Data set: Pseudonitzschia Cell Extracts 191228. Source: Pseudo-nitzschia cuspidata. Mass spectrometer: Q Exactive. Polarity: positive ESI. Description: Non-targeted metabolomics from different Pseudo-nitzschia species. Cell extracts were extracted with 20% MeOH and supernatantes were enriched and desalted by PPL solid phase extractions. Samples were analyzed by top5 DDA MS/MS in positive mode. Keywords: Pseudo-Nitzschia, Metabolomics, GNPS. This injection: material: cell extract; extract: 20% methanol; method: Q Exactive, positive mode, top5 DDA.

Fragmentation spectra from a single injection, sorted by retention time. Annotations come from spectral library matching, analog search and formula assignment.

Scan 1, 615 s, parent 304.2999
strong (>30%): 91.0547 [C7H7+] 304.2999 [precursor]
medium (5-30%): 212.2373 [C14H30N+ (loss of C7H8)]
weak (<5%): 85.0654
ID: Ion formula C21H38N+; adduct and structure open. Likely class: Benzene and substituted derivatives.

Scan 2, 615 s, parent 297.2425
strong (>30%): 109.1015 [C8H13+] 137.0961 [C9H13O+] 149.1325 [C11H17+] 279.2317 [C18H31O2+ (loss of H2O)]
medium (5-30%): 81.0705 [C6H9+] 83.0861 [C6H11+] 95.0860 [C7H11+] 97.1016 [C7H13+] 107.0859 [C8H11+] 111.0808 [C7H11O+] 111.1172 [C8H15+] 116.0531 121.1015 [C9H13+] 123.1170 [C9H15+] 127.1119 [C8H15O+] 135.1169 [C10H15+] 137.1324 [C10H17+] 139.1118 [C9H15O+] 151.1117 [C10H15O+] 151.1481 [C11H19+] 155.1067 [C9H15O2+] 173.1321 193.1588 [C13H21O+] 203.1794 [C15H23+ (loss of C3H10O3)] 233.2263 [C17H29+ (loss of CH2O2 + H2O)] 243.2109 [C18H27+ (loss of 3 H2O)] 261.2211 [C18H29O+ (loss of 2 H2O)] 297.2413 [precursor]
ID: C18H33O3+; most likely C18H32O3 as [M+H]+. No structure assigned.

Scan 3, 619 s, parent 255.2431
strong (>30%): 130.1592 [C8H20N+] 214.2166 [C13H28NO+ (loss of C2H3N)] 255.2432 [precursor]
medium (5-30%): 109.1016 [C8H13+] 156.1383 [C9H18NO+ (loss of C6H13N)]
weak (<5%): 83.0861 [C6H11+] 95.0860 [C7H11+]
ID: Ion formula C15H31N2O+; adduct and structure open.

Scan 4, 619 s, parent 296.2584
strong (>30%): 81.0705 [C6H9+] 83.0861 [C6H11+] 95.0860 [C7H11+] 109.1016 [C8H13+] 121.1015 [C9H13+] 135.1169 [C10H15+] 153.1274 [C10H17O+] 261.2212 [C18H29O+ (loss of H2O + NH3)] 279.2318 [C18H31O2+ (loss of NH3)] 296.2589 [precursor]
medium (5-30%): 79.0547 [C6H7+] 85.1018 [C6H13+] 93.0704 [C7H9+] 97.0655 [C6H9O+] 97.1016 [C7H13+] 107.0860 [C8H11+] 111.1172 [C8H15+] 123.1170 [C9H15+] 137.1325 [C10H17+] 141.1274 [C9H17O+] 149.1324 [C11H17+] 170.1178 [C9H16NO2+] 183.1382 [C11H19O2+] 219.2107 [C16H27+ (loss of C2H7NO2)] 233.2265 [C17H29+ (loss of CH5NO2)] 243.2103 251.2371 [C17H31O+ (loss of CH3NO)] 254.2841
ID: Ion formula C18H34NO2+; adduct and structure open.

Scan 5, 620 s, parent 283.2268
strong (>30%): 265.2162 [C17H29O2+ (loss of H2O)]
medium (5-30%): 79.0549 [C6H7+] 81.0705 [C6H9+] 83.0861 [C6H11+] 93.0703 [C7H9+] 95.0860 [C7H11+] 97.0653 [C6H9O+] 107.0859 [C8H11+] 109.1016 [C8H13+] 111.0808 [C7H11O+] 119.0858 [C9H11+] 121.1014 [C9H13+] 123.1171 [C9H15+] 133.1014 [C10H13+] 135.1169 [C10H15+] 147.1169 [C11H15+] 149.1326 [C11H17+] 173.1322 229.1953 [C17H25+ (loss of 3 H2O)] 247.2056 [C17H27O+ (loss of 2 H2O)] 283.2283 [precursor]
weak (<5%): 97.1018 [C7H13+] 105.0704 [C8H9+] 125.0964 [C8H13O+] 159.1170 189.1641
ID: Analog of FA 18:2;O; mass difference -14.0157, -CH2. (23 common, 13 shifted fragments) That gives C17H30O3 ([M+H]+). Probably one CH2 fewer (demethylated form or lower homolog); the site is not known. The scaffold is a hypothesis.

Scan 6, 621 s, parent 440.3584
strong (>30%): 89.0603 [C4H9O2+] 133.0861 [C6H13O3+]
medium (5-30%): 85.1018 [C6H13+] 177.1124 [C8H17O4+] 229.2162 [C14H29O2+] 273.2430 283.1752 [C12H27O7+] 358.1504 399.0776 423.3318 [C22H47O7+ (loss of NH3)]
weak (<5%): 117.0913 [C6H13O2+]
ID: C22H50NO7+; most likely C22H46O7 as [M+NH4]+. No structure assigned. Likely class: Organooxygen compounds.
Chance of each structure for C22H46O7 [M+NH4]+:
  CCCCCCCCCCOCCOCCOCCOCCOCCOCCO: 0.45
  CC(C)CCCCCCCOCCOCCOCCOCCOCCOCCO: 0.06
  other: 0.49

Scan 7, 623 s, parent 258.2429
strong (>30%): 230.2480 [C14H32NO+ (loss of CO)] 240.2323 [C15H30NO+ (loss of H2O)] 258.2430 [precursor]
medium (5-30%): 212.2374 [C14H30N+ (loss of CH2O2)] 241.2164 [C15H29O2+ (loss of NH3)]
ID: Ion formula C15H32NO2+; adduct and structure open.

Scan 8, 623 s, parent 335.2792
strong (>30%): 89.0603 133.0861
medium (5-30%): 83.0863 [C6H11+] 85.1018 [C6H13+] 95.0858 [C7H11+] 97.0652 [C6H9O+] 107.0710 [C4H11O3+] 107.0862 [C8H11+] 109.1017 [C8H13+] 119.0858 [C9H11+] 121.1016 [C9H13+] 123.0807 [C8H11O+] 137.0962 [C9H13O+] 149.0603 151.0965 [C6H15O4+] 177.1126 195.1229 [C8H19O5+] 245.0637 275.0751 289.2165 303.2321 305.0851 317.2121
weak (<5%): 81.0704 [C6H9+] 93.0706 [C7H9+] 97.1019 [C7H13+] 123.1173 [C9H15+] 221.1175
ID: C18H39O5+; most likely C18H38O5 as [M+H]+. No structure assigned.
Chance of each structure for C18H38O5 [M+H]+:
  2-[2-[2-(2-decoxyethoxy)ethoxy]ethoxy]ethanol, CCCCCCCCCCOCCOCCOCCOCCO: 0.30
  2-[2-[2-[2-(3-methylnonoxy)ethoxy]ethoxy]ethoxy]ethanol, CCCCCCC(C)CCOCCOCCOCCOCCO: 0.07
  2-[2-[2-[2-(8-methylnonoxy)ethoxy]ethoxy]ethoxy]ethanol, CC(C)CCCCCCCOCCOCCOCCOCCO: 0.06
  2-[2-[2-[2-(7-methylnonoxy)ethoxy]ethoxy]ethoxy]ethanol, CCC(C)CCCCCCOCCOCCOCCOCCO: 0.03
  other: 0.54

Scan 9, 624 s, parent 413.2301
strong (>30%): 156.9898 [C2H6O6P+] 213.0523 [C6H14O6P+] 313.1409 372.1663
medium (5-30%): 81.0706 [C6H9+] 83.0862 [C6H11+] 95.0861 [C7H11+] 97.0657 [C6H9O+] 98.9845 [H4O4P+] 101.0966 [C6H13O+] 109.1017 [C8H13+] 115.0757 [C6H11O2+] 121.1013 [C9H13+] 123.0420 123.0806 [C8H11O+] 123.1170 [C9H15+] 125.0003 [C2H6O4P+] 138.9791 [C2H4O5P+] 164.9947 [C4H6O5P+] 183.0053 [C4H8O6P+] 186.1569 209.0787 223.0943 257.0791 [C8H18O7P+] 283.1146 371.1624
weak (<5%): 107.0860 [C8H11+] 151.1115 [C10H15O+]
ID: C18H38O8P+; most likely C18H37O8P as [M+H]+. No structure assigned.
Chance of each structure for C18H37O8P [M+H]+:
  CCCCOCCOP(=O)(OCCOCCCC)OCC(=O)OCCCC (in silico): 0.17
  other: 0.83

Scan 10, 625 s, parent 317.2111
strong (>30%): 87.0446 [C4H7O2+] 91.0548 [C7H7+] 95.0860 [C7H11+] 97.0653 [C6H9O+] 105.0703 [C8H9+] 115.0393 [C5H7O3+] 117.0701 [C9H9+] 119.0858 [C9H11+] 125.0599 [C7H9O2+] 131.0856 [C10H11+] 145.1012 [C11H13+] 187.1482 [C14H19+] 299.2006 [C20H27O2+ (loss of H2O)] 317.2108 [precursor]
medium (5-30%): 79.0548 [C6H7+] 81.0704 [C6H9+] 93.0704 [C7H9+] 107.0858 [C8H11+] 109.1014 [C8H13+] 121.1014 [C9H13+] 123.0806 [C8H11O+] 129.0699 [C10H9+] 133.1013 [C10H13+] 143.0855 [C11H11+] 149.0962 [C10H13O+] 151.0752 [C9H11O2+] 161.1324 [C12H17+] 171.1169 [C13H15+]
ID: Ion formula C20H29O3+; adduct and structure open.

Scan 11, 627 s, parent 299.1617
strong (>30%): 83.0861 [C6H11+] 101.0965 [C6H13O+] 119.0858 [C9H11+] 120.0892 199.0730 [C11H12NaO2+] 258.2429 299.1617 [precursor]
medium (5-30%): 81.0705 [C6H9+] 91.0546 [C7H7+] 95.0862 [C7H11+] 97.1014 [C7H13+] 98.9845 107.0706 [C4H11O3+] 109.1015 [C8H13+] 123.1172 [C9H15+] 133.1013 [C10H13+] 135.1171 [C10H15+] 143.0105 [C7H4NaO2+] 147.1168 [C11H15+] 159.1174 [C12H15+] 163.1331 [C8H19O3+] 164.1367 211.1483 [C16H19+ (loss of CH5NaO3)] 230.2478 253.1947 258.2784 281.1898 282.2787
ID: Ion formula C17H24NaO3+; adduct and structure open. This ion alone may not settle the call.

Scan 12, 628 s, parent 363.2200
strong (>30%): 85.1018 [C6H13+] 105.0009 [C3H5O2S+]
medium (5-30%): 177.0217 [C6H9O4S+]
weak (<5%): 195.0326 [C6H11O5S+]
ID: C18H35O5S+; most likely C18H34O5S as [M+H]+. No structure assigned. Likely class: Carboxylic acids and derivatives.
Chance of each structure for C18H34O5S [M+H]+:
  CCCCCCCCCCCCOC(=O)CCS(=O)CCC(=O)O (in silico): 0.12
  other: 0.88

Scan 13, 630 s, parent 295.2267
strong (>30%): 81.0705 [C6H9+] 151.1120 [C10H15O+] 277.2162 [C18H29O2+ (loss of H2O)]
medium (5-30%): 79.0548 [C6H7+] 81.0343 [C5H5O+] 83.0861 [C6H11+] 93.0704 [C7H9+] 95.0496 [C6H7O+] 95.0860 [C7H11+] 105.0703 [C8H9+] 107.0859 [C8H11+] 109.1016 [C8H13+] 119.0858 [C9H11+] 121.1013 [C9H13+] 123.0806 [C8H11O+] 123.1171 [C9H15+] 125.0962 [C8H13O+] 133.0651 [C9H9O+] 133.1013 [C10H13+] 135.1169 [C10H15+] 137.0962 [C9H13O+] 147.1165 [C11H15+] 149.1326 [C11H17+] 161.1327 [C12H17+] 175.1483 [C13H19+] 239.1645 [C14H23O3+ (loss of C4H8)] 259.2054 295.2269 [precursor]
ID: C18H31O3+; most likely C18H30O3 as [M+H]+. No structure assigned.

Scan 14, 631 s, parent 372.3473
strong (>30%): 81.0705 [C6H9+] 83.0861 [C6H11+] 95.0860 [C7H11+] 97.1017 [C7H13+] 109.1016 [C8H13+] 111.1172 [C8H15+] 113.0600 [C6H9O2+] 123.1171 [C9H15+] 319.2994 354.3364 355.3211 [C22H43O3+ (loss of NH3)]
medium (5-30%): 85.1018 [C6H13+] 88.0763 [C4H10NO+] 121.1014 [C9H13+] 125.1327 [C9H17+] 133.1012 [C10H13+] 135.1169 [C10H15+] 137.1326 [C10H17+] 141.0546 147.1168 [C11H15+] 149.1325 [C11H17+] 161.1325 [C12H17+] 175.1483 [C13H19+] 189.1642 [C14H21+] 301.2888 336.3263 [C22H42NO+ (loss of 2 H2O)] 337.3101 [C22H41O2+ (loss of H2O + NH3)] 372.3478 [precursor]
ID: Ion formula C22H46NO3+; adduct and structure open.

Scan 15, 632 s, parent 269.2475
strong (>30%): 95.0860 [C7H11+] 109.1016 [C8H13+] 123.1171 [C9H15+] 137.1326 [C10H17+]
medium (5-30%): 81.0705 [C6H9+] 83.0861 [C6H11+] 85.0653 [C5H9O+] 93.0703 [C7H9+] 97.1017 [C7H13+] 107.0859 [C8H11+] 111.1172 [C8H15+] 121.1015 [C9H13+] 127.1119 [C8H15O+] 135.1170 [C10H15+] 149.1326 151.1483 [C11H19+] 163.1482 177.1640 191.1795 [C14H23+ (loss of C3H10O2)] 193.1953 [C14H25+ (loss of C3H8O2)] 228.2321 233.2264 [C17H29+ (loss of 2 H2O)] 269.2470 [precursor]
weak (<5%): 99.0809 [C6H11O+] 125.0963 [C8H13O+] 165.1640 [C12H21+]
ID: C17H33O2+; most likely C17H32O2 as [M+H]+. No structure assigned.

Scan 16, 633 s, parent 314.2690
strong (>30%): 279.2318 [C18H31O2+ (loss of H2O + NH3)] 297.2424 [C18H33O3+ (loss of NH3)]
medium (5-30%): 81.0705 [C6H9+] 83.0861 [C6H11+] 91.0548 [C7H7+] 93.0704 [C7H9+] 95.0497 [C6H7O+] 95.0860 [C7H11+] 97.0653 [C6H9O+] 107.0859 [C8H11+] 109.1016 [C8H13+] 121.1015 [C9H13+] 135.1169 [C10H15+] 147.1170 [C11H15+] 161.1325 [C12H17+] 243.2108 [C18H27+ (loss of H9NO3)] 261.2213 [C18H29O+ (loss of 2 H2O + NH3)]
weak (<5%): 123.1170 [C9H15+] 149.1326 [C11H17+]
ID: Ion formula C18H36NO3+; adduct and structure open.

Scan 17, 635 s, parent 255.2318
strong (>30%): 81.0705 [C6H9+] 95.0860 [C7H11+] 109.1016 [C8H13+] 255.2317 [precursor]
medium (5-30%): 83.0862 [C6H11+] 85.0654 [C5H9O+] 93.0705 [C7H9+] 97.0653 [C6H9O+] 97.1016 [C7H13+] 99.0807 [C6H11O+] 107.0859 [C8H11+] 121.1014 [C9H13+] 123.0806 [C8H11O+] 123.1172 [C9H15+] 135.1169 [C10H15+] 137.0961 [C9H13O+] 137.1327 [C10H17+] 149.1326 163.1482 172.1696 173.1730 179.1798 [C13H23+ (loss of C3H8O2)] 181.0858 195.1380 199.0965 219.2109 [C16H27+ (loss of 2 H2O)] 237.1848 237.2216 [C16H29O+ (loss of H2O)]
ID: Ion formula C16H31O2+; adduct and structure open.

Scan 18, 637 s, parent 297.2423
strong (>30%): 95.0860 [C7H11+] 183.1380 [C11H19O2+] 279.2319 [C18H31O2+ (loss of H2O)] 297.2423 [precursor]
medium (5-30%): 81.0696 [C6H9+] 83.0852 [C6H11+] 85.1008 [C6H13+] 93.0705 [C7H9+] 95.0496 [C6H7O+] 97.1016 [C7H13+] 107.0860 [C8H11+] 109.1015 [C8H13+] 113.0965 [C7H13O+] 121.1015 [C9H13+] 123.1172 [C9H15+] 133.1014 [C10H13+] 135.1170 [C10H15+] 141.1275 [C9H17O+] 149.1323 [C11H17+] 161.0963 [C11H13O+] 169.1223 [C10H17O2+] 169.1587 [C11H21O+] 221.1895 243.2110 [C18H27+ (loss of 3 H2O)] 251.2370 [C17H31O+ (loss of CH2O2)] 256.2632 261.2209 265.1225
ID: Ion formula C18H33O3+; adduct and structure open.

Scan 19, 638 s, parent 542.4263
strong (>30%): 89.0603 [C4H9O2+] 133.0862 [C6H13O3+]
medium (5-30%): 81.0706 [C6H9+] 83.0861 [C6H11+] 85.1018 [C6H13+] 87.0447 [C4H7O2+] 95.0860 [C7H11+] 97.0652 [C6H9O+] 97.1017 [C7H13+] 99.0446 [C5H7O2+] 101.0603 [C5H9O2+] 103.0396 [C4H7O3+] 109.1015 [C8H13+] 113.0598 [C6H9O2+] 117.0912 [C6H13O2+] 121.1012 [C9H13+] 123.0809 [C8H11O+] 123.1174 [C9H15+] 135.1168 [C10H15+] 137.0961 [C9H13O+] 153.0916 [C9H13O2+] 177.1123 [C8H17O4+] 243.2313 287.2578 311.2945 371.1613 371.2267 525.4000 [C27H57O9+ (loss of NH3)]
ID: C27H60NO9+; most likely C27H56O9 as [M+NH4]+. No structure assigned. Likely class: Organooxygen compounds.
Chance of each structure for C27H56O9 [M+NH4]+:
  CCCCCCCCCCCOCCOCCOCCOCCOCCOCCOCCOCCO: 0.52
  other: 0.48

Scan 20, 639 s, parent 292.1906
strong (>30%): 89.0603 107.0707 [C4H11O3+]
medium (5-30%): 85.1018 [C6H13+] 97.0652 [C6H9O+] 136.0759 [C8H10NO+] 180.0658 [C9H10NO3+] 185.1539 [C11H21O2+] 264.1471 292.1918 [precursor]
weak (<5%): 99.1173 [C7H15+] 246.2273 275.2585
ID: Ion formula C17H26NO3+; adduct and structure open.

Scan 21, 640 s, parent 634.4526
strong (>30%): 89.0603 [C4H9O2+ (*CCOCCO)] 133.0860 [C6H13O3+ (*CCOCCOCCO)] 291.2317
medium (5-30%): 85.1018 [C6H13+ (*CCCCCC)] 87.0446 [C4H7O2+] 121.0650 [C8H9O+] 131.0705 [C6H11O3+] 135.0807 [C9H11O+] 147.0804 [C10H11O+] 149.0961 [C10H13O+] 163.1115 [C11H15O+] 165.0909 [C10H13O2+] 177.1124 [C8H17O4+ (*CCOCCOCCOCCO)] 209.1173 [C12H17O3+] 247.2056 [C17H27O+ (*CCOc1ccc(CCCCCCCCC)cc1)] 335.2570 617.4268 [C33H61O10+ (loss of NH3)]
ID: [M+NH4]+ of Nonoxynol-9 (C33H60O10); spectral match. C(COCCOCCOCCOCCOc1ccc(CCCCCCCCC)cc1)OCCOCCOCCOCCO

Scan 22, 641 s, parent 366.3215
strong (>30%): 89.0603 133.0860 195.1228 [C8H19O5+] 349.2958 [C19H41O5+ (loss of NH3)]
medium (5-30%): 85.1018 [C6H13+] 107.0706 [C4H11O3+] 151.0966 [C6H15O4+] 177.1123
weak (<5%): 83.0862 [C6H11+] 91.0548 [C7H7+] 95.0860 [C7H11+] 97.1017 [C7H13+]
ID: C19H44NO5+; most likely C19H40O5 as [M+NH4]+. No structure assigned. Likely class: Organooxygen compounds.
Chance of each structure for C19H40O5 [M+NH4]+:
  2-[2-[2-(2-undecoxyethoxy)ethoxy]ethoxy]ethanol, CCCCCCCCCCCOCCOCCOCCOCCO: 0.49
  other: 0.51
